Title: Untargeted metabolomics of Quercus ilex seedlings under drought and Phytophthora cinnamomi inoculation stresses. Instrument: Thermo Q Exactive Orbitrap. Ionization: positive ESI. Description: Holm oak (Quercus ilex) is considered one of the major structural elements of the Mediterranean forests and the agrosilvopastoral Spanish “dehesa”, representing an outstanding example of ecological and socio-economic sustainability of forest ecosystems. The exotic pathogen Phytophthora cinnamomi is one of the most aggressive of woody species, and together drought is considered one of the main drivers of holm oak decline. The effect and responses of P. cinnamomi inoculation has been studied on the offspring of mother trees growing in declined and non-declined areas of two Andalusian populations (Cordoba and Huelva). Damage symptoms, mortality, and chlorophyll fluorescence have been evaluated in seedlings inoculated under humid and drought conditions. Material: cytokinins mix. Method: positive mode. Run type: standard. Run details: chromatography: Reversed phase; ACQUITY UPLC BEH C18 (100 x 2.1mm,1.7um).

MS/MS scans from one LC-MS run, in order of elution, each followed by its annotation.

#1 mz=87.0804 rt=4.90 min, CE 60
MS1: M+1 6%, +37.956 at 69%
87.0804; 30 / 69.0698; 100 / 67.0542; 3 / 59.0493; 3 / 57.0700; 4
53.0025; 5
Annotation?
Likely formula C5H10O ([M+H]+, ion C5H11O+). (p = 0.99).
Peak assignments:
- 57.0700: C4H9+ loss of CH2O
- 69.0698: C5H9+ loss of H2O
- 87.0804: C5H11O+ precursor
Structure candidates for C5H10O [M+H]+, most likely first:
- Cyclopentanol, OC1CCCC1 (0.25)
- 2-Methyltetrahydrofuran, CC1CCCO1 (0.05)
- Isoprenol, C=C(C)CCO (0.04)
- Tetrahydropyran, C1CCOCC1 (0.03)
- something else (0.63)

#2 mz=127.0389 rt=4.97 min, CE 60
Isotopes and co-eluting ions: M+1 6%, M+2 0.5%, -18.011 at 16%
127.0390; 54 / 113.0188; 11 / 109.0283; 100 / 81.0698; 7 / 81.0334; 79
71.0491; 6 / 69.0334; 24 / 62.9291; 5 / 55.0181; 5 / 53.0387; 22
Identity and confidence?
The ion is C6H7O3+. (p = 1.00).
Peak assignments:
- 53.0387: C4H5+ loss of C2H2O3
- 55.0181: C3H3O+ loss of C3H4O2
- 69.0334: C4H5O+ loss of C2H2O2
- 71.0491: C4H7O+ loss of C2O2
- 81.0334: C5H5O+ loss of CH2O2
- 109.0283: C6H5O2+ loss of H2O
- 127.0390: C6H7O3+ precursor

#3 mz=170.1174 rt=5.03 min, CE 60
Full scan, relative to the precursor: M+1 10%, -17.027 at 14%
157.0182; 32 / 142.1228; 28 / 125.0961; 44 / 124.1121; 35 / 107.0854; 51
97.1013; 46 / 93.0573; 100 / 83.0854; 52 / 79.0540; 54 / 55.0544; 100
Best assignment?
Likely formula C9H15NO2 ([M+H]+, ion C9H16NO2+). (p = 0.82).
Peak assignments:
- 55.0544: C4H7+
- 79.0540: C6H7+ loss of C3H9NO2
- 83.0854: C6H11+ loss of C3H5NO2
- 93.0573: C6H7N+•
- 97.1013: C7H13+ loss of C2H3NO2
- 107.0854: C8H11+ loss of CH5NO2
- 124.1121: C8H14N+ loss of CH2O2
- 125.0961: C8H13O+ loss of CH3NO
- 142.1228: C8H16NO+ loss of CO

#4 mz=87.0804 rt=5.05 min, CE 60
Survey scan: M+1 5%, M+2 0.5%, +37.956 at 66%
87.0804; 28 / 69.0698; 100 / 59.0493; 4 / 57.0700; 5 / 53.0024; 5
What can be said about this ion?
Likely formula C5H10O ([M+H]+, ion C5H11O+). (p = 0.99).
Peak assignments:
- 57.0700: C4H9+ loss of CH2O
- 69.0698: C5H9+ loss of H2O
- 87.0804: C5H11O+ precursor
Structure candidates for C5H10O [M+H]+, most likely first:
- Cyclopentanol, OC1CCCC1 (0.25)
- 2-Methyltetrahydrofuran, CC1CCCO1 (0.05)
- Isoprenol, C=C(C)CCO (0.04)
- Tetrahydropyran, C1CCOCC1 (0.03)
- something else (0.63)

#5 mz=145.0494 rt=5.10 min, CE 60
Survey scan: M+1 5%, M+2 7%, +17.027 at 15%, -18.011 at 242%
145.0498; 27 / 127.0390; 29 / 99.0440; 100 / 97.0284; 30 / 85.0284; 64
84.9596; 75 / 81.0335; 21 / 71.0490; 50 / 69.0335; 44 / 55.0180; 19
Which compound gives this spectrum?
The ion is C6H9O4+. (p = 1.00).
Peak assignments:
- 55.0180: C3H3O+ loss of C3H6O3
- 69.0335: C4H5O+ loss of C2H4O3
- 71.0490: C4H7O+ loss of C2H2O3
- 81.0335: C5H5O+ loss of CH2O2 + H2O
- 85.0284: C4H5O2+ loss of C2H4O2
- 97.0284: C5H5O2+ loss of CH4O2
- 99.0440: C5H7O2+ loss of CH2O2
- 127.0390: C6H7O3+ loss of H2O
- 145.0498: C6H9O4+ precursor

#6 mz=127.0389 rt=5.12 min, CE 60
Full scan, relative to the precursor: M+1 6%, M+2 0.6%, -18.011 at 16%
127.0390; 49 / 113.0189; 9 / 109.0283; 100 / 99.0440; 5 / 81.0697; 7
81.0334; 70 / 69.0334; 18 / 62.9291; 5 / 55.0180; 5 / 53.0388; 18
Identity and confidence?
The ion is C6H7O3+. Class: Organooxygen compounds. (p = 1.00).
Peak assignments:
- 53.0388: C4H5+ loss of C2H2O3
- 55.0180: C3H3O+ loss of C3H4O2
- 69.0334: C4H5O+ loss of C2H2O2
- 81.0334: C5H5O+ loss of CH2O2
- 99.0440: C5H7O2+ loss of CO
- 109.0283: C6H5O2+ loss of H2O
- 127.0390: C6H7O3+ precursor

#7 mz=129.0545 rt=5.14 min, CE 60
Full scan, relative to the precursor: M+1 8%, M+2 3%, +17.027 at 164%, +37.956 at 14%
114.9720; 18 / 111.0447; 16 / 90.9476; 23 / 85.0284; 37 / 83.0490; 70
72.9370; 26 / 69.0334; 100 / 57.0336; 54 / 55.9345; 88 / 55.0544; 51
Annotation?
The ion is C6H9O3+. (p = 1.00).
Peak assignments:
- 55.0544: C4H7+ loss of C2H2O3
- 57.0336: C3H5O+ loss of C3H4O2
- 69.0334: C4H5O+ loss of C2H4O2
- 83.0490: C5H7O+ loss of CH2O2
- 85.0284: C4H5O2+ loss of C2H4O
- 111.0447: C6H7O2+ loss of H2O

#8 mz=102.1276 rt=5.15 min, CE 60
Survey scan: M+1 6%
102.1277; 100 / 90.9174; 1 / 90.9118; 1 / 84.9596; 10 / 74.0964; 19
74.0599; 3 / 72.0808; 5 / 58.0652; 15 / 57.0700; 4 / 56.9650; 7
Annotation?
Likely formula C6H15N ([M+H]+, ion C6H16N+). (p = 0.99).
Peak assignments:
- 57.0700: C4H9+ loss of C2H7N
- 58.0652: C3H8N+ loss of C3H8
- 72.0808: C4H10N+ loss of C2H6
- 74.0964: C4H12N+ loss of C2H4
- 102.1277: C6H16N+ precursor
Structure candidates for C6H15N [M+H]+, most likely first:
- Triethylamine, CCN(CC)CC (0.43)
- something else (0.57)

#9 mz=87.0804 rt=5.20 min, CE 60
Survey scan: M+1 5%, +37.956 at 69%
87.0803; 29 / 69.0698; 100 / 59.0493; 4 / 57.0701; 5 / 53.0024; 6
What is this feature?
Likely formula C5H10O ([M+H]+, ion C5H11O+). (p = 0.99).
Peak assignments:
- 57.0701: C4H9+ loss of CH2O
- 69.0698: C5H9+ loss of H2O
- 87.0803: C5H11O+ precursor
Structure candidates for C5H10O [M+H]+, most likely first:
- Cyclopentanol, OC1CCCC1 (0.25)
- 2-Methyltetrahydrofuran, CC1CCCO1 (0.05)
- Isoprenol, C=C(C)CCO (0.04)
- Tetrahydropyran, C1CCOCC1 (0.03)
- something else (0.63)

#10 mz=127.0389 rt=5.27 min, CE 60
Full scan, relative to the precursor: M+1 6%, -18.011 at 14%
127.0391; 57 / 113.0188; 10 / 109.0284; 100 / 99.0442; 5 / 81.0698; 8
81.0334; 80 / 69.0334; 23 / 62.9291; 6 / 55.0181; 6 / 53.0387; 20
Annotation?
The ion is C6H7O3+. Class: Organooxygen compounds. (p = 1.00).
Peak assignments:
- 53.0387: C4H5+ loss of C2H2O3
- 55.0181: C3H3O+ loss of C3H4O2
- 69.0334: C4H5O+ loss of C2H2O2
- 81.0334: C5H5O+ loss of CH2O2
- 99.0442: C5H7O2+ loss of CO
- 109.0284: C6H5O2+ loss of H2O
- 127.0391: C6H7O3+ precursor

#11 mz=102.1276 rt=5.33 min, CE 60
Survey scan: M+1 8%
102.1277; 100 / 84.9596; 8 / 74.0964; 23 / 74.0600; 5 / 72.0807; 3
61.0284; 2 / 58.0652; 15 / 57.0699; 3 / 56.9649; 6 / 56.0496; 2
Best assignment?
Likely formula C6H15N ([M+H]+, ion C6H16N+). (p = 0.99).
Peak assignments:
- 57.0699: C4H9+ loss of C2H7N
- 58.0652: C3H8N+ loss of C3H8
- 72.0807: C4H10N+ loss of C2H6
- 74.0964: C4H12N+ loss of C2H4
- 102.1277: C6H16N+ precursor
Structure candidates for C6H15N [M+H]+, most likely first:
- Triethylamine, CCN(CC)CC (0.43)
- something else (0.57)

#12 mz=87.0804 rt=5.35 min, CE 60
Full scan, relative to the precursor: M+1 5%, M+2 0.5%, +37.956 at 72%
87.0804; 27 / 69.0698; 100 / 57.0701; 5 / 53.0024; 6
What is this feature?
Likely formula C5H10O ([M+H]+, ion C5H11O+). (p = 0.99).
Peak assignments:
- 57.0701: C4H9+ loss of CH2O
- 69.0698: C5H9+ loss of H2O
- 87.0804: C5H11O+ precursor
Structure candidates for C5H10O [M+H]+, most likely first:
- Cyclopentanol, OC1CCCC1 (0.25)
- 2-Methyltetrahydrofuran, CC1CCCO1 (0.05)
- Isoprenol, C=C(C)CCO (0.04)
- Tetrahydropyran, C1CCOCC1 (0.03)
- something else (0.63)

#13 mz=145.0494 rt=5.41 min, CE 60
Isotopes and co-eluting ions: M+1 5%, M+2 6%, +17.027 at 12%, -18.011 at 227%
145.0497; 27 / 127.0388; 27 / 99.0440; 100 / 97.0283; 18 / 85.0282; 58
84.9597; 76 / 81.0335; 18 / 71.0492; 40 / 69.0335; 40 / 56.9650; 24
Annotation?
The ion is C6H9O4+. (p = 1.00).
Peak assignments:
- 69.0335: C4H5O+ loss of C2H4O3
- 71.0492: C4H7O+ loss of C2H2O3
- 81.0335: C5H5O+ loss of CH2O2 + H2O
- 85.0282: C4H5O2+ loss of C2H4O2
- 97.0283: C5H5O2+ loss of CH4O2
- 99.0440: C5H7O2+ loss of CH2O2
- 127.0388: C6H7O3+ loss of H2O
- 145.0497: C6H9O4+ precursor

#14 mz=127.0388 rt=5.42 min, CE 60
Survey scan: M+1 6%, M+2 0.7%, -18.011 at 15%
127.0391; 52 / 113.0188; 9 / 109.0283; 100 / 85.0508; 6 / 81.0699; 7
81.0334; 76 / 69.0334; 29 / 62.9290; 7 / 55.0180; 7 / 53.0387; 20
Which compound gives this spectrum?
The ion is C6H7O3+. Class: Organooxygen compounds. (p = 1.00).
Peak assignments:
- 53.0387: C4H5+ loss of C2H2O3
- 55.0180: C3H3O+ loss of C3H4O2
- 69.0334: C4H5O+ loss of C2H2O2
- 81.0334: C5H5O+ loss of CH2O2
- 109.0283: C6H5O2+ loss of H2O
- 127.0391: C6H7O3+ precursor

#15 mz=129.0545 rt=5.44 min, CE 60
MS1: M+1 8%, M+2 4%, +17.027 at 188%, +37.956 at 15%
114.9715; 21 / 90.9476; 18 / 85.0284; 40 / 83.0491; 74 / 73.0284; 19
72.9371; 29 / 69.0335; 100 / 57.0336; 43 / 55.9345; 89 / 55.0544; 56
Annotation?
The ion is C6H9O3+. (p = 1.00).
Peak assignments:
- 55.0544: C4H7+ loss of C2H2O3
- 57.0336: C3H5O+ loss of C3H4O2
- 69.0335: C4H5O+ loss of C2H4O2
- 73.0284: C3H5O2+ loss of C3H4O
- 83.0491: C5H7O+ loss of CH2O2
- 85.0284: C4H5O2+ loss of C2H4O

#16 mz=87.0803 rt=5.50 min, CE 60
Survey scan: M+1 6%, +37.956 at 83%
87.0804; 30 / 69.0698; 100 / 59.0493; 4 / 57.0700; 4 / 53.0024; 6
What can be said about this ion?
Likely formula C5H10O ([M+H]+, ion C5H11O+). (p = 0.99).
Peak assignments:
- 59.0493: C3H7O+ loss of C2H4
- 69.0698: C5H9+ loss of H2O
- 87.0804: C5H11O+ precursor
Structure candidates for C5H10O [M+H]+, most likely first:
- Cyclopentanol, OC1CCCC1 (0.25)
- 2-Methyltetrahydrofuran, CC1CCCO1 (0.05)
- Isoprenol, C=C(C)CCO (0.04)
- Tetrahydropyran, C1CCOCC1 (0.03)
- something else (0.63)

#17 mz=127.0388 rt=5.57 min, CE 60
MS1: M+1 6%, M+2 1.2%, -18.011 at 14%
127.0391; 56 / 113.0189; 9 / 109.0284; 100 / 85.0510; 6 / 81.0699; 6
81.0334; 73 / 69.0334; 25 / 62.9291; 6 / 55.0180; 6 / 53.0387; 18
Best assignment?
The ion is C6H7O3+. (p = 1.00).
Peak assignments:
- 53.0387: C4H5+ loss of C2H2O3
- 55.0180: C3H3O+ loss of C3H4O2
- 69.0334: C4H5O+ loss of C2H2O2
- 81.0334: C5H5O+ loss of CH2O2
- 109.0284: C6H5O2+ loss of H2O
- 127.0391: C6H7O3+ precursor

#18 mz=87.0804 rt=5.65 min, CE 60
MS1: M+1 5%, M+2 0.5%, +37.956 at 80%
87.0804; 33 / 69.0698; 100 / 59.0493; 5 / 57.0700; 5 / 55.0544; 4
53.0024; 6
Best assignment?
Likely formula C5H10O ([M+H]+, ion C5H11O+). (p = 0.99).
Peak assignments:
- 55.0544: C4H7+ loss of CH4O
- 57.0700: C4H9+ loss of CH2O
- 59.0493: C3H7O+ loss of C2H4
- 69.0698: C5H9+ loss of H2O
- 87.0804: C5H11O+ precursor
Structure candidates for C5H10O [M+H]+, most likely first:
- Cyclopentanol, OC1CCCC1 (0.25)
- 2-Methyltetrahydrofuran, CC1CCCO1 (0.05)
- Isoprenol, C=C(C)CCO (0.04)
- Tetrahydropyran, C1CCOCC1 (0.03)
- something else (0.63)

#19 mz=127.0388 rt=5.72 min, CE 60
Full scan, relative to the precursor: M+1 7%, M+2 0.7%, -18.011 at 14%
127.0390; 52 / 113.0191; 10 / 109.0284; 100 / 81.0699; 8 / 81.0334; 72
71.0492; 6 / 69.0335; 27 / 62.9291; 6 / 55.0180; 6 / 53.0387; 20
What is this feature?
The ion is C6H7O3+. Class: Organooxygen compounds. (p = 1.00).
Peak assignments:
- 53.0387: C4H5+ loss of C2H2O3
- 55.0180: C3H3O+ loss of C3H4O2
- 69.0335: C4H5O+ loss of C2H2O2
- 71.0492: C4H7O+ loss of C2O2
- 81.0334: C5H5O+ loss of CH2O2
- 109.0284: C6H5O2+ loss of H2O
- 127.0390: C6H7O3+ precursor

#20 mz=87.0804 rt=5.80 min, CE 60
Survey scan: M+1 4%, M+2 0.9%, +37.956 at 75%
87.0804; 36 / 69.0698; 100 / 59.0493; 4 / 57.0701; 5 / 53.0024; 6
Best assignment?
Likely formula C5H10O ([M+H]+, ion C5H11O+). (p = 0.99).
Peak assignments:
- 57.0701: C4H9+ loss of CH2O
- 59.0493: C3H7O+ loss of C2H4
- 69.0698: C5H9+ loss of H2O
- 87.0804: C5H11O+ precursor
Structure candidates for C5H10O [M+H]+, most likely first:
- Cyclopentanol, OC1CCCC1 (0.25)
- 2-Methyltetrahydrofuran, CC1CCCO1 (0.05)
- Isoprenol, C=C(C)CCO (0.04)
- Tetrahydropyran, C1CCOCC1 (0.03)
- something else (0.63)

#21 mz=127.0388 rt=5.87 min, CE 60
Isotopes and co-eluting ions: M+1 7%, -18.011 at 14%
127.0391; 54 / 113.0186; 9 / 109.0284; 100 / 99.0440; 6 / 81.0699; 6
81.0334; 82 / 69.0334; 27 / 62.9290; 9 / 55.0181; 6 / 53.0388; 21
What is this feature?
The ion is C6H7O3+. Class: Organooxygen compounds. (p = 1.00).
Peak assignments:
- 53.0388: C4H5+ loss of C2H2O3
- 55.0181: C3H3O+ loss of C3H4O2
- 69.0334: C4H5O+ loss of C2H2O2
- 81.0334: C5H5O+ loss of CH2O2
- 99.0440: C5H7O2+ loss of CO
- 109.0284: C6H5O2+ loss of H2O
- 127.0391: C6H7O3+ precursor

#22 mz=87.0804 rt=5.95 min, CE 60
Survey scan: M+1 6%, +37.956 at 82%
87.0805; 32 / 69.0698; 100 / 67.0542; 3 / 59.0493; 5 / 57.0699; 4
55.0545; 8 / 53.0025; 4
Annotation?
Likely formula C5H10O ([M+H]+, ion C5H11O+). (p = 0.99).
Peak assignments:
- 55.0545: C4H7+ loss of CH4O
- 57.0699: C4H9+ loss of CH2O
- 59.0493: C3H7O+ loss of C2H4
- 69.0698: C5H9+ loss of H2O
- 87.0805: C5H11O+ precursor
Structure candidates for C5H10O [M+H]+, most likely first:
- Cyclopentanol, OC1CCCC1 (0.25)
- 2-Methyltetrahydrofuran, CC1CCCO1 (0.05)
- Isoprenol, C=C(C)CCO (0.04)
- Tetrahydropyran, C1CCOCC1 (0.03)
- something else (0.63)

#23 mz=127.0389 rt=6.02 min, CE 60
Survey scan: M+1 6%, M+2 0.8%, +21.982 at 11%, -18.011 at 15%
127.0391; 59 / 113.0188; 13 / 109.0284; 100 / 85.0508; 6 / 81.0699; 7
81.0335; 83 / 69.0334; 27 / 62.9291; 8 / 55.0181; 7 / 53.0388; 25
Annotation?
The ion is C6H7O3+. (p = 1.00).
Peak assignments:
- 53.0388: C4H5+ loss of C2H2O3
- 55.0181: C3H3O+ loss of C3H4O2
- 69.0334: C4H5O+ loss of C2H2O2
- 81.0335: C5H5O+ loss of CH2O2
- 109.0284: C6H5O2+ loss of H2O
- 127.0391: C6H7O3+ precursor

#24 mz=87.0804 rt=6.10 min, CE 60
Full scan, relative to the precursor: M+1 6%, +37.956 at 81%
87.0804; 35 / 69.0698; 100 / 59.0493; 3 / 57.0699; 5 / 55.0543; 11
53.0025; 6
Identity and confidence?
Likely formula C5H10O ([M+H]+, ion C5H11O+). (p = 0.99).
Peak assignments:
- 55.0543: C4H7+ loss of CH4O
- 57.0699: C4H9+ loss of CH2O
- 69.0698: C5H9+ loss of H2O
- 87.0804: C5H11O+ precursor
Structure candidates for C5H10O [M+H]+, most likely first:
- Cyclopentanol, OC1CCCC1 (0.25)
- 2-Methyltetrahydrofuran, CC1CCCO1 (0.05)
- Isoprenol, C=C(C)CCO (0.04)
- Tetrahydropyran, C1CCOCC1 (0.03)
- something else (0.63)

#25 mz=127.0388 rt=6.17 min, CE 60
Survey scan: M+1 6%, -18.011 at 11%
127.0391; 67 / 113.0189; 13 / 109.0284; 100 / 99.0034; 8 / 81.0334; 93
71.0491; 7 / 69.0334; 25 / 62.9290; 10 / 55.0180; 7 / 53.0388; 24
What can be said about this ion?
The ion is C6H7O3+. (p = 1.00).
Peak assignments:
- 53.0388: C4H5+ loss of C2H2O3
- 55.0180: C3H3O+ loss of C3H4O2
- 69.0334: C4H5O+ loss of C2H2O2
- 71.0491: C4H7O+ loss of C2O2
- 81.0334: C5H5O+ loss of CH2O2
- 109.0284: C6H5O2+ loss of H2O
- 127.0391: C6H7O3+ precursor

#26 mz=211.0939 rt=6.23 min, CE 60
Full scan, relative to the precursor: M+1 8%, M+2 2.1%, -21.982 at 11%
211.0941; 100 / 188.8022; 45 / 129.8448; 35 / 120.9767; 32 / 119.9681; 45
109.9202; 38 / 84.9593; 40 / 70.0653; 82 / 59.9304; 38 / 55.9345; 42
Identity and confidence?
Unknown.

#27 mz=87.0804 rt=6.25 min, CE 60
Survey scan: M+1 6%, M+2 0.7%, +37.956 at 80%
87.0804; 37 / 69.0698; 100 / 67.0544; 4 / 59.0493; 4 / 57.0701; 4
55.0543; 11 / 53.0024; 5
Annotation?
Likely formula C5H10O ([M+H]+, ion C5H11O+). (p = 0.99).
Peak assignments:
- 55.0543: C4H7+ loss of CH4O
- 69.0698: C5H9+ loss of H2O
- 87.0804: C5H11O+ precursor
Structure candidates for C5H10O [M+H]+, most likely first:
- Cyclopentanol, OC1CCCC1 (0.25)
- 2-Methyltetrahydrofuran, CC1CCCO1 (0.05)
- Isoprenol, C=C(C)CCO (0.04)
- Tetrahydropyran, C1CCOCC1 (0.03)
- something else (0.63)

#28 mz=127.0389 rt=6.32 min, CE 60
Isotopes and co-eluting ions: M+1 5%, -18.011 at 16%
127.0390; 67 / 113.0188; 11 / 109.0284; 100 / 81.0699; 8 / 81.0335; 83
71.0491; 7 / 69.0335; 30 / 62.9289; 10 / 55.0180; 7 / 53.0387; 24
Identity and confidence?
The ion is C6H7O3+. (p = 1.00).
Peak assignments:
- 53.0387: C4H5+ loss of C2H2O3
- 55.0180: C3H3O+ loss of C3H4O2
- 69.0335: C4H5O+ loss of C2H2O2
- 71.0491: C4H7O+ loss of C2O2
- 81.0335: C5H5O+ loss of CH2O2
- 109.0284: C6H5O2+ loss of H2O
- 127.0390: C6H7O3+ precursor

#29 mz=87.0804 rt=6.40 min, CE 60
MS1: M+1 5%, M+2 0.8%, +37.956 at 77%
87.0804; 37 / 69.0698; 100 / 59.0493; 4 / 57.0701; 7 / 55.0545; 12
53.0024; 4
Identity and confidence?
Likely formula C5H10O ([M+H]+, ion C5H11O+). (p = 0.98).
Peak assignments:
- 55.0545: C4H7+ loss of CH4O
- 57.0701: C4H9+ loss of CH2O
- 69.0698: C5H9+ loss of H2O
- 87.0804: C5H11O+ precursor
Structure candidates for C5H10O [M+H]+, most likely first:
- Cyclopentanol, OC1CCCC1 (0.25)
- 2-Methyltetrahydrofuran, CC1CCCO1 (0.05)
- Isoprenol, C=C(C)CCO (0.04)
- Tetrahydropyran, C1CCOCC1 (0.03)
- something else (0.63)

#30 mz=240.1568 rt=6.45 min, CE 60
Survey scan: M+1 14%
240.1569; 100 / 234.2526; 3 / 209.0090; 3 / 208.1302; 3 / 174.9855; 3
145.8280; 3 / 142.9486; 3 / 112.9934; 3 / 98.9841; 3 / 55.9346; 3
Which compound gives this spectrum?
Unassigned.

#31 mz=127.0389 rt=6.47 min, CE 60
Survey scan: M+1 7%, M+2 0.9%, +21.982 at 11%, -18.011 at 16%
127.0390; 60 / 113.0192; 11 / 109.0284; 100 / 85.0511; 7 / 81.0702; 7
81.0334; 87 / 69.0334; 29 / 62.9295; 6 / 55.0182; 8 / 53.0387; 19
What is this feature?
The ion is C6H7O3+. (p = 1.00).
Peak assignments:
- 53.0387: C4H5+ loss of C2H2O3
- 55.0182: C3H3O+ loss of C3H4O2
- 69.0334: C4H5O+ loss of C2H2O2
- 81.0334: C5H5O+ loss of CH2O2
- 109.0284: C6H5O2+ loss of H2O
- 127.0390: C6H7O3+ precursor

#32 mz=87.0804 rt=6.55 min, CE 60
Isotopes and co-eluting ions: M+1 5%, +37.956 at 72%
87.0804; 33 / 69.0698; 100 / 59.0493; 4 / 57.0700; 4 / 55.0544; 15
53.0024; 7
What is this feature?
Likely formula C5H10O ([M+H]+, ion C5H11O+). (p = 0.98).
Peak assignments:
- 55.0544: C4H7+ loss of CH4O
- 57.0700: C4H9+ loss of CH2O
- 69.0698: C5H9+ loss of H2O
- 87.0804: C5H11O+ precursor
Structure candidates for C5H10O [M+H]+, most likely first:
- Cyclopentanol, OC1CCCC1 (0.25)
- 2-Methyltetrahydrofuran, CC1CCCO1 (0.05)
- Isoprenol, C=C(C)CCO (0.04)
- Tetrahydropyran, C1CCOCC1 (0.03)
- something else (0.63)

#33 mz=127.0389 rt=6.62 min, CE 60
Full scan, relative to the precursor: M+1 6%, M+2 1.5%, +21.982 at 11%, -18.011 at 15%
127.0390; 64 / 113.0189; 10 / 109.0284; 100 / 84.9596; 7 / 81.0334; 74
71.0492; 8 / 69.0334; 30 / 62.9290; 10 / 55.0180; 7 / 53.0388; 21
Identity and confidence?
The ion is C6H7O3+. (p = 1.00).
Peak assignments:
- 53.0388: C4H5+ loss of C2H2O3
- 55.0180: C3H3O+ loss of C3H4O2
- 69.0334: C4H5O+ loss of C2H2O2
- 71.0492: C4H7O+ loss of C2O2
- 81.0334: C5H5O+ loss of CH2O2
- 109.0284: C6H5O2+ loss of H2O
- 127.0390: C6H7O3+ precursor

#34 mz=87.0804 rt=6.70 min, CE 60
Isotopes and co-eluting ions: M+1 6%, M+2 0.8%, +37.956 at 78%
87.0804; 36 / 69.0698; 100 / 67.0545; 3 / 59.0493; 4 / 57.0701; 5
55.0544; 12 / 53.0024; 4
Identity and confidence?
Likely formula C5H10O ([M+H]+, ion C5H11O+). (p = 0.99).
Peak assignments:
- 55.0544: C4H7+ loss of CH4O
- 57.0701: C4H9+ loss of CH2O
- 59.0493: C3H7O+ loss of C2H4
- 69.0698: C5H9+ loss of H2O
- 87.0804: C5H11O+ precursor
Structure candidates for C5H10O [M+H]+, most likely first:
- Cyclopentanol, OC1CCCC1 (0.25)
- 2-Methyltetrahydrofuran, CC1CCCO1 (0.05)
- Isoprenol, C=C(C)CCO (0.04)
- Tetrahydropyran, C1CCOCC1 (0.03)
- something else (0.63)

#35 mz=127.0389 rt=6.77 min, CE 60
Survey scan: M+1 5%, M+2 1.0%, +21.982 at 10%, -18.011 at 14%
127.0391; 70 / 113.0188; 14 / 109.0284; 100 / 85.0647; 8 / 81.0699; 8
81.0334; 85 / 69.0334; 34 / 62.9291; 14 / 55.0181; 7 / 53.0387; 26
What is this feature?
The ion is C6H7O3+. (p = 1.00).
Peak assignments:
- 53.0387: C4H5+ loss of C2H2O3
- 55.0181: C3H3O+ loss of C3H4O2
- 69.0334: C4H5O+ loss of C2H2O2
- 81.0334: C5H5O+ loss of CH2O2
- 109.0284: C6H5O2+ loss of H2O
- 127.0391: C6H7O3+ precursor

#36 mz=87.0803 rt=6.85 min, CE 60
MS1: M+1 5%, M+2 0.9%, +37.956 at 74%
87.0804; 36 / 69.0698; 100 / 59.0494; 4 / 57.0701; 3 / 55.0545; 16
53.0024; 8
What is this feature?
Likely formula C5H10O ([M+H]+, ion C5H11O+). (p = 0.98).
Peak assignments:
- 55.0545: C4H7+ loss of CH4O
- 69.0698: C5H9+ loss of H2O
- 87.0804: C5H11O+ precursor
Structure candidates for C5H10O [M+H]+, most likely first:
- Cyclopentanol, OC1CCCC1 (0.25)
- 2-Methyltetrahydrofuran, CC1CCCO1 (0.05)
- Isoprenol, C=C(C)CCO (0.04)
- Tetrahydropyran, C1CCOCC1 (0.03)
- something else (0.63)

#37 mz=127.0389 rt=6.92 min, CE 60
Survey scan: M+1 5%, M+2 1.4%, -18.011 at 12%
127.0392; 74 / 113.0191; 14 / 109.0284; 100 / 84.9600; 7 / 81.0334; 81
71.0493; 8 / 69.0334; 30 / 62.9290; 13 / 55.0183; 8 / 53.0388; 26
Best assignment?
The ion is C6H7O3+. (p = 1.00).
Peak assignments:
- 53.0388: C4H5+ loss of C2H2O3
- 55.0183: C3H3O+ loss of C3H4O2
- 69.0334: C4H5O+ loss of C2H2O2
- 71.0493: C4H7O+ loss of C2O2
- 81.0334: C5H5O+ loss of CH2O2
- 109.0284: C6H5O2+ loss of H2O
- 127.0392: C6H7O3+ precursor

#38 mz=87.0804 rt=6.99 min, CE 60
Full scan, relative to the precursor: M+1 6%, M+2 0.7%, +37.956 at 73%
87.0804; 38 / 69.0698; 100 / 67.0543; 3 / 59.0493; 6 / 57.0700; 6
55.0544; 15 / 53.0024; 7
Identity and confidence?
Likely formula C5H10O ([M+H]+, ion C5H11O+). (p = 0.98).
Peak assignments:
- 55.0544: C4H7+ loss of CH4O
- 57.0700: C4H9+ loss of CH2O
- 59.0493: C3H7O+ loss of C2H4
- 69.0698: C5H9+ loss of H2O
- 87.0804: C5H11O+ precursor
Structure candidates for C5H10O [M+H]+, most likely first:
- Cyclopentanol, OC1CCCC1 (0.25)
- 2-Methyltetrahydrofuran, CC1CCCO1 (0.05)
- Isoprenol, C=C(C)CCO (0.04)
- Tetrahydropyran, C1CCOCC1 (0.03)
- something else (0.63)
